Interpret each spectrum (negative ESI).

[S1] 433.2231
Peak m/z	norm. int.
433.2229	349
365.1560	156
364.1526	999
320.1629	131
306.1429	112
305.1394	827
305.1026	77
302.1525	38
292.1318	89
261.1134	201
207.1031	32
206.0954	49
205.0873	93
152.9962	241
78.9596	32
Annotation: C24H33O7-; most likely C24H34O7 as [M-H]-. No structure assigned. Energy setting: 30.
Assigned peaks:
433.2229 C24H33O7- (precursor)
364.1526 C19H24O7-•
320.1629 C18H24O5-•
305.1394 C17H21O5-
305.1026 C16H17O6-
261.1134 C15H17O4-
205.0873 C12H13O3-

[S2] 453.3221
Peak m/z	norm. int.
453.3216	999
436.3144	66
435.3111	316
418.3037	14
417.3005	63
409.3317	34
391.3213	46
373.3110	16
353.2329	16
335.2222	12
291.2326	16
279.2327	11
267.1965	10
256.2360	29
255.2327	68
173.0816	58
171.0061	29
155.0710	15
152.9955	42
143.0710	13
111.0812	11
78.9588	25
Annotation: Composition C26H45O6-; not identified further. Energy setting: 30.
Assigned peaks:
453.3216 C26H45O6- (precursor)
435.3111 C26H43O5- loss of H2O
417.3005 C26H41O4- loss of 2 H2O
409.3317 C25H45O4- loss of CO2
391.3213 C25H43O3- loss of CH2O3
373.3110 C25H41O2- loss of CH4O4
353.2329 C20H33O5-
291.2326 C19H31O2-
255.2327 C16H31O2-
173.0816 C8H13O4-
155.0710 C8H11O3-
143.0710 C7H11O3-

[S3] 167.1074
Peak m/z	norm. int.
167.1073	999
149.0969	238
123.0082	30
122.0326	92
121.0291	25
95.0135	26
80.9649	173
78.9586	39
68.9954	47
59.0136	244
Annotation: C10H15O2-; most likely C10H16O2 as [M-H]-. No structure assigned. Energy setting: 20.
Assigned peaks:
167.1073 C10H15O2- (precursor)
149.0969 C10H13O- loss of H2O
95.0135 C5H3O2- loss of C5H12
59.0136 C2H3O2-

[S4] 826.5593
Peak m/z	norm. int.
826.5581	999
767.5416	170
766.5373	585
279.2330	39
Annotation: Composition C45H81NO10P-; not identified further. Likely class: Glycerophospholipids. Energy setting: 10.
Assigned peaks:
826.5581 C45H81NO10P- (precursor)
766.5373 C43H77NO8P- loss of C2H4O2
279.2330 C18H31O2-

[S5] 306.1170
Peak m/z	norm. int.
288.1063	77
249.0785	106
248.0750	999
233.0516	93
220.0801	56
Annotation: Formula only (level 4): C16H21NO3S, [M-H]-. Energy setting: 50.
Assigned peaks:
288.1063 C16H18NO2S- loss of H2O
248.0750 C13H14NO2S- loss of C3H6O
220.0801 C12H14NOS- loss of C4H6O2

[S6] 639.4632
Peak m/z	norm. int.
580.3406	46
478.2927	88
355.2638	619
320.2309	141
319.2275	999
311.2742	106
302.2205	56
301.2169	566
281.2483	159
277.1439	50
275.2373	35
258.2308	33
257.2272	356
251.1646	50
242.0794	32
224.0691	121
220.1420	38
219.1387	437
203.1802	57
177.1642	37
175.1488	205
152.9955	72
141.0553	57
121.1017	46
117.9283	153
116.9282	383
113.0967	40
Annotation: Composition C40H63O6-; not identified further. Likely class: Fatty Acyls. Energy setting: 30.
Assigned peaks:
355.2638 C24H35O2-
319.2275 C20H31O3-
311.2742 C23H35-
301.2169 C20H29O2-
281.2483 C18H33O2-
277.1439 C16H21O4-
257.2272 C19H29-
251.1646 C15H23O3-
224.0691 C11H12O5-•
219.1387 C14H19O2-
203.1802 C15H23-
175.1488 C13H19-
141.0553 C7H9O3-
121.1017 C9H13-
113.0967 C7H13O-

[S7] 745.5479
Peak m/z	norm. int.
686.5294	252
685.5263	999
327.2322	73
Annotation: [M+HCOO]- of SM 34:2;O2, C39H77N2O6P (rule-based lipid annotation). Energy setting: 20.
Assigned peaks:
685.5263 C38H74N2O6P- loss of C2H4O2
327.2322 C22H31O2-

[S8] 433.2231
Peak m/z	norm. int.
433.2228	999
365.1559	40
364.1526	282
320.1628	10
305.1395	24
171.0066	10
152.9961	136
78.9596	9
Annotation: C24H33O7-; most likely C24H34O7 as [M-H]-. No structure assigned. Energy setting: 20.
Assigned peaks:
433.2228 C24H33O7- (precursor)
364.1526 C19H24O7-•
305.1395 C17H21O5-

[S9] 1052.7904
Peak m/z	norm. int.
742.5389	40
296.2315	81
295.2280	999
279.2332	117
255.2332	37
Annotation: Not annotated. Energy setting: 20.

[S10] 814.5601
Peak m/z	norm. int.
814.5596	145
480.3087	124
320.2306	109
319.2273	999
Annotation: Composition C44H81NO10P-; not identified further. Likely class: Glycerophospholipids. Energy setting: 10.
Assigned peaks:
814.5596 C44H81NO10P- (precursor)
480.3087 C23H47NO7P-
319.2273 C20H31O3-

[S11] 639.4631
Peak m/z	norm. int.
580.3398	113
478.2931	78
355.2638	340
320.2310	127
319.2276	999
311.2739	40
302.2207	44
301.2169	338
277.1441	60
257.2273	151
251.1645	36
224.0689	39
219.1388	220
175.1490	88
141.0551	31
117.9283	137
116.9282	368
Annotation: Composition C40H63O6-; not identified further. Likely class: Fatty Acyls. Energy setting: 25.
Assigned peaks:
355.2638 C24H35O2-
319.2276 C20H31O3-
311.2739 C23H35-
301.2169 C20H29O2-
277.1441 C16H21O4-
257.2273 C19H29-
219.1388 C14H19O2-
175.1490 C13H19-

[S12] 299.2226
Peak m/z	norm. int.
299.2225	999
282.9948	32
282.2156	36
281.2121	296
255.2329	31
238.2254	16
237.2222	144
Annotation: C17H31O4-; most likely C17H32O4 as [M-H]-. No structure assigned. Likely class: Fatty Acyls. Energy setting: 25.
Assigned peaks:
299.2225 C17H31O4- (precursor)
281.2121 C17H29O3- loss of H2O
255.2329 C16H31O2- loss of CO2
237.2222 C16H29O- loss of CH2O3
Ranked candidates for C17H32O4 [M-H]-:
Heptadecanedioic acid, O=C(O)CCCCCCCCCCCCCCCC(=O)O, p=0.48
something else, p=0.52

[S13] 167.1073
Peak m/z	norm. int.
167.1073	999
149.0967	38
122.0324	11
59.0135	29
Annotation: C10H15O2-; most likely C10H16O2 as [M-H]-. No structure assigned. Energy setting: 10.
Assigned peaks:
167.1073 C10H15O2- (precursor)
149.0967 C10H13O- loss of H2O
59.0135 C2H3O2-

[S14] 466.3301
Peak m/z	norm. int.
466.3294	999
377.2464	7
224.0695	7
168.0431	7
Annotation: Composition C23H49NO6P-; not identified further. Energy setting: 20.
Assigned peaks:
466.3294 C23H49NO6P- (precursor)
377.2464 C19H38O5P- loss of C4H11NO
224.0695 C7H15NO5P-
168.0431 C4H11NO4P-

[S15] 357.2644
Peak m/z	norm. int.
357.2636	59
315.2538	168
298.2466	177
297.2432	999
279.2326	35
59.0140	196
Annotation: Composition C20H37O5-; not identified further. Energy setting: 30.
Assigned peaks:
357.2636 C20H37O5- (precursor)
315.2538 C18H35O4- loss of C2H2O
297.2432 C18H33O3- loss of C2H4O2
59.0140 C2H3O2-

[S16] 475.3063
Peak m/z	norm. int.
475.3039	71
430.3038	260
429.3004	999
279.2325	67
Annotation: Composition C28H43O6-; not identified further. Energy setting: 20.
Assigned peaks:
475.3039 C28H43O6- (precursor)
429.3004 C27H41O4- loss of CH2O2
279.2325 C18H31O2-

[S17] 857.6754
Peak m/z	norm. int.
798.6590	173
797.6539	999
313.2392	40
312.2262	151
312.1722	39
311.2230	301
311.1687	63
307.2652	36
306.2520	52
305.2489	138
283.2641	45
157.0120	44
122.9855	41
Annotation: Level 3: SM 42:2;O2 | C47H93N2O6P | [M+HCOO]-. Energy setting: 20.
Assigned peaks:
797.6539 C46H90N2O6P- loss of C2H4O2
313.2392 C18H33O4-
311.2230 C18H31O4-
305.2489 C20H33O2-
283.2641 C18H35O2-
122.9855 C2H4O4P-

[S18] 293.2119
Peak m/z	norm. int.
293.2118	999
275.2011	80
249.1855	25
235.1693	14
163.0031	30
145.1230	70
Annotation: Composition C18H29O3-; not identified further. Possibly formed in the source. Energy setting: 10.
Assigned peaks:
293.2118 C18H29O3- (precursor)
275.2011 C18H27O2- loss of H2O
249.1855 C16H25O2- loss of C2H4O
235.1693 C15H23O2- loss of C3H6O
145.1230 C8H17O2-

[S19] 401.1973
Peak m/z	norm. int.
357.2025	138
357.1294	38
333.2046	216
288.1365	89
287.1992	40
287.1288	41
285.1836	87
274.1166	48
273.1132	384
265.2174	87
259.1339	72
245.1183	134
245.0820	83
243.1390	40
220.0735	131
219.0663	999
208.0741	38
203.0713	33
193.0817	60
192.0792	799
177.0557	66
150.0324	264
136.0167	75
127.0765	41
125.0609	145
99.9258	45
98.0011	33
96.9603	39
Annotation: C23H29O6-; most likely C23H30O6 as [M-H]-. No structure assigned. Energy setting: 50.
Assigned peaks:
287.1288 C17H19O4-
273.1132 C16H17O4-
259.1339 C16H19O3-
245.1183 C15H17O3-
245.0820 C14H13O4-
243.1390 C16H19O2-
220.0735 C12H12O4-•
219.0663 C12H11O4-
192.0792 C11H12O3-•
177.0557 C10H9O3-
150.0324 C8H6O3-•
127.0765 C7H11O2-
125.0609 C7H9O2-

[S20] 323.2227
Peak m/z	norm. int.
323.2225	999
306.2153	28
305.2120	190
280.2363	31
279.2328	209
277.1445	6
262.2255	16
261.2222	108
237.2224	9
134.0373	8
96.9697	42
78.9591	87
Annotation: C19H31O4-; most likely C19H32O4 as [M-H]-. No structure assigned. Energy setting: 25.
Assigned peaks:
323.2225 C19H31O4- (precursor)
305.2120 C19H29O3- loss of H2O
279.2328 C18H31O2- loss of CO2
261.2222 C18H29O- loss of CH2O3
237.2224 C16H29O- loss of C3H2O3

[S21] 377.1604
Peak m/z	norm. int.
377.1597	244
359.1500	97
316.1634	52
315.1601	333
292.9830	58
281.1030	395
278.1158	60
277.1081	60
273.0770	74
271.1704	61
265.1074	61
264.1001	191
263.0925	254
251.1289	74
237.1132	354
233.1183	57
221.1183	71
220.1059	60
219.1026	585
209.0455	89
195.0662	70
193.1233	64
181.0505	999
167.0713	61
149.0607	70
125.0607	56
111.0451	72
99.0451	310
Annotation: C20H25O7-; most likely C20H26O7 as [M-H]-. No structure assigned. Energy setting: 30.
Assigned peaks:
377.1597 C20H25O7- (precursor)
359.1500 C20H23O6- loss of H2O
315.1601 C19H23O4- loss of CH2O3
281.1030 C14H17O6- loss of C6H8O
277.1081 C15H17O5-
273.0770 C15H13O5-
271.1704 C18H23O2-
265.1074 C14H17O5-
264.1001 C14H16O5-•
263.0925 C14H15O5-
251.1289 C14H19O4-
237.1132 C13H17O4-
233.1183 C14H17O3-
221.1183 C13H17O3-
219.1026 C13H15O3-
209.0455 C10H9O5-
195.0662 C10H11O4-
193.1233 C12H17O2-
181.0505 C9H9O4-
167.0713 C9H11O3-
149.0607 C9H9O2-
125.0607 C7H9O2-
111.0451 C6H7O2-
99.0451 C5H7O2-

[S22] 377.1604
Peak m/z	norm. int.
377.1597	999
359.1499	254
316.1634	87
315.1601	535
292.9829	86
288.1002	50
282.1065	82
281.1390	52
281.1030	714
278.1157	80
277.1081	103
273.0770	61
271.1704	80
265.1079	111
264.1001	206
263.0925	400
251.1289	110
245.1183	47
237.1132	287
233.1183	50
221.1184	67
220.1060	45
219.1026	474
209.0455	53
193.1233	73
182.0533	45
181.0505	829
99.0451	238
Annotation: C20H25O7-; most likely C20H26O7 as [M-H]-. No structure assigned. Energy setting: 25.
Assigned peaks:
377.1597 C20H25O7- (precursor)
359.1499 C20H23O6- loss of H2O
315.1601 C19H23O4- loss of CH2O3
281.1390 C15H21O5- loss of C5H4O2
281.1030 C14H17O6- loss of C6H8O
277.1081 C15H17O5-
273.0770 C15H13O5-
271.1704 C18H23O2-
265.1079 C14H17O5-
264.1001 C14H16O5-•
263.0925 C14H15O5-
251.1289 C14H19O4-
245.1183 C15H17O3-
237.1132 C13H17O4-
233.1183 C14H17O3-
221.1184 C13H17O3-
219.1026 C13H15O3-
209.0455 C10H9O5-
193.1233 C12H17O2-
181.0505 C9H9O4-
99.0451 C5H7O2-

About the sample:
Species named by the depositors: Homo sapiens
Dataset: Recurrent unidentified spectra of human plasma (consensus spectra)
